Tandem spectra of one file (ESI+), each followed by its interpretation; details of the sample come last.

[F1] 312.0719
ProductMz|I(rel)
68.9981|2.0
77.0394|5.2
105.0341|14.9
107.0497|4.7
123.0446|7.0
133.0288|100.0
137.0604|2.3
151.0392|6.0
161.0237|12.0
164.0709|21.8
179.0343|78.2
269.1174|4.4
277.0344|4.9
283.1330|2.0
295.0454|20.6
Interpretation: Ion formula C13H14NO8+; adduct and structure open.
Peak assignments: 77.0394 = C6H5+ | 105.0341 = C7H5O+ | 107.0497 = C7H7O+ | 123.0446 = C7H7O2+ (C6H7NO6 lost) | 133.0288 = C8H5O2+ (C5H9NO6 lost) | 151.0392 = C8H7O3+ (C5H7NO5 lost) | 161.0237 = C9H5O3+ (C4H9NO5 lost) | 164.0709 = C9H10NO2+ (C4H4O6 lost) | 179.0343 = C9H7O4+ (C4H7NO4 lost) | 277.0344 = C13H9O7+ (H2O + NH3 lost) | 295.0454 = C13H11O8+ (NH3 lost)

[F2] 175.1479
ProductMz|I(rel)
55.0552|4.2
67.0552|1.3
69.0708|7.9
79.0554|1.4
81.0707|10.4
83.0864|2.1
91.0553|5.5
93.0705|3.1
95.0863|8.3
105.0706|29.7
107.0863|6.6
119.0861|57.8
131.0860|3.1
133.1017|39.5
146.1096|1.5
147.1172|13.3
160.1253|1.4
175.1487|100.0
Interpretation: Ion formula C13H19+; adduct and structure open. Possibly formed in the source.
Peak assignments: 55.0552 = C4H7+ (C9H12 lost) | 69.0708 = C5H9+ (C8H10 lost) | 81.0707 = C6H9+ (C7H10 lost) | 91.0553 = C7H7+ (C6H12 lost) | 93.0705 = C7H9+ (C6H10 lost) | 95.0863 = C7H11+ (C6H8 lost) | 105.0706 = C8H9+ (C5H10 lost) | 107.0863 = C8H11+ (C5H8 lost) | 119.0861 = C9H11+ (C4H8 lost) | 131.0860 = C10H11+ (C3H8 lost) | 133.1017 = C10H13+ (C3H6 lost) | 147.1172 = C11H15+ (C2H4 lost) | 175.1487 = C13H19+ (precursor)

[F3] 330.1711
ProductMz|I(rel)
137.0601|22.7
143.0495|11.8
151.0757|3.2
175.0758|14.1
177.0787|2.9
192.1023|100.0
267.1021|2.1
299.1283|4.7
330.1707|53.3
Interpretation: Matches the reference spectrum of Reticuline. Formula C19H23NO4, ion [M+H]+, structure COc1ccc(CC2c3cc(O)c(OC)cc3CCN2C)cc1O. Class: Organoheterocyclic compounds > Isoquinolines and derivatives.
Peak assignments: 137.0601 = C8H9O2+ (*Cc1ccc(OC)c(O)c1) | 143.0495 = C10H7O+ (C9H17NO3 lost) | 151.0757 = C9H11O2+ (C10H13NO2 lost) | 175.0758 = C11H11O2+ (C8H13NO2 lost) | 192.1023 = C11H14NO2+ (*C1c2cc(O)c(OC)cc2CCN1C) | 267.1021 = C17H15O3+ (C2H9NO lost) | 299.1283 = C18H19O4+ (CH5N lost) | 330.1707 = C19H24NO4+ (precursor)

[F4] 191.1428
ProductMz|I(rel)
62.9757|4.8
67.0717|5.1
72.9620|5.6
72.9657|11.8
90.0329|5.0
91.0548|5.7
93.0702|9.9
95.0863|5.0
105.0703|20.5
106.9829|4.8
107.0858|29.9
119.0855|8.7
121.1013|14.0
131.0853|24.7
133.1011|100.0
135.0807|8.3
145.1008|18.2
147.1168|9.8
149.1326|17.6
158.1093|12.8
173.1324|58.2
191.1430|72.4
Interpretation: Ion formula C13H19O+; adduct and structure open.
Peak assignments: 91.0548 = C7H7+ (C6H12O lost) | 93.0702 = C7H9+ (C6H10O lost) | 95.0863 = C7H11+ (C6H8O lost) | 105.0703 = C8H9+ (C5H10O lost) | 107.0858 = C8H11+ (C5H8O lost) | 119.0855 = C9H11+ (C4H8O lost) | 121.1013 = C9H13+ (C4H6O lost) | 131.0853 = C10H11+ (C3H8O lost) | 133.1011 = C10H13+ (C3H6O lost) | 135.0807 = C9H11O+ (C4H8 lost) | 145.1008 = C11H13+ (C2H6O lost) | 147.1168 = C11H15+ (C2H4O lost) | 149.1326 = C11H17+ (C2H2O lost) | 158.1093 = C12H14+• | 173.1324 = C13H17+ (H2O lost) | 191.1430 = C13H19O+ (precursor)

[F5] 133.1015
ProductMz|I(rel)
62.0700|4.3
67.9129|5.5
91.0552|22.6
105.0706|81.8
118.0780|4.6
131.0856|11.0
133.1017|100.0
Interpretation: Ion formula C10H13+; adduct and structure open.
Peak assignments: 91.0552 = C7H7+ (C3H6 lost) | 105.0706 = C8H9+ (C2H4 lost) | 133.1017 = C10H13+ (precursor)

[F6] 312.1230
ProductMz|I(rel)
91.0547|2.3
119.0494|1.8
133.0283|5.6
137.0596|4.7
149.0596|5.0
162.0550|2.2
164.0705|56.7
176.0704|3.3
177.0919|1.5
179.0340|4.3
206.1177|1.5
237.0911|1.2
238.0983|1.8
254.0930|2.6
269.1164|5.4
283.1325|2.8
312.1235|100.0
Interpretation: Ion formula C18H18NO4+; adduct and structure open. Class: Protoberberine alkaloids and derivatives.
Peak assignments: 133.0283 = C8H5O2+ (C10H13NO2 lost) | 137.0596 = C8H9O2+ (C10H9NO2 lost) | 149.0596 = C9H9O2+ (C9H9NO2 lost) | 164.0705 = C9H10NO2+ (C9H8O2 lost) | 176.0704 = C10H10NO2+ (C8H8O2 lost) | 179.0340 = C9H7O4+ (C9H11N lost) | 312.1235 = C18H18NO4+ (precursor)

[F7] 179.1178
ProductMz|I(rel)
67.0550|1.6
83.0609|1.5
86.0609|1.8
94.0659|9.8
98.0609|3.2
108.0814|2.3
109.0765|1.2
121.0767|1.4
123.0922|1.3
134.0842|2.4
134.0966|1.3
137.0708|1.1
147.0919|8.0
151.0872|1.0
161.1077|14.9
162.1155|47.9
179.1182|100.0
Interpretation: Ion formula C10H15N2O+; adduct and structure open.
Peak assignments: 94.0659 = C6H8N+ (C4H7NO lost) | 98.0609 = C5H8NO+ (C5H7N lost) | 108.0814 = C7H10N+ (C3H5NO lost) | 147.0919 = C9H11N2+ (CH4O lost) | 161.1077 = C10H13N2+ (H2O lost) | 162.1155 = C10H14N2+• | 179.1182 = C10H15N2O+ (precursor)

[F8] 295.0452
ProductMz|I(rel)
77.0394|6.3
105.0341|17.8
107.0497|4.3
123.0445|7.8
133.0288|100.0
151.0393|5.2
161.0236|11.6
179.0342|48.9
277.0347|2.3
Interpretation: Ion formula C13H11O8+; adduct and structure open.
Peak assignments: 77.0394 = C6H5+ | 105.0341 = C7H5O+ (C6H6O7 lost) | 107.0497 = C7H7O+ (C6H4O7 lost) | 123.0445 = C7H7O2+ (C6H4O6 lost) | 133.0288 = C8H5O2+ (C5H6O6 lost) | 151.0393 = C8H7O3+ (C5H4O5 lost) | 161.0236 = C9H5O3+ (C4H6O5 lost) | 179.0342 = C9H7O4+ (C4H4O4 lost)
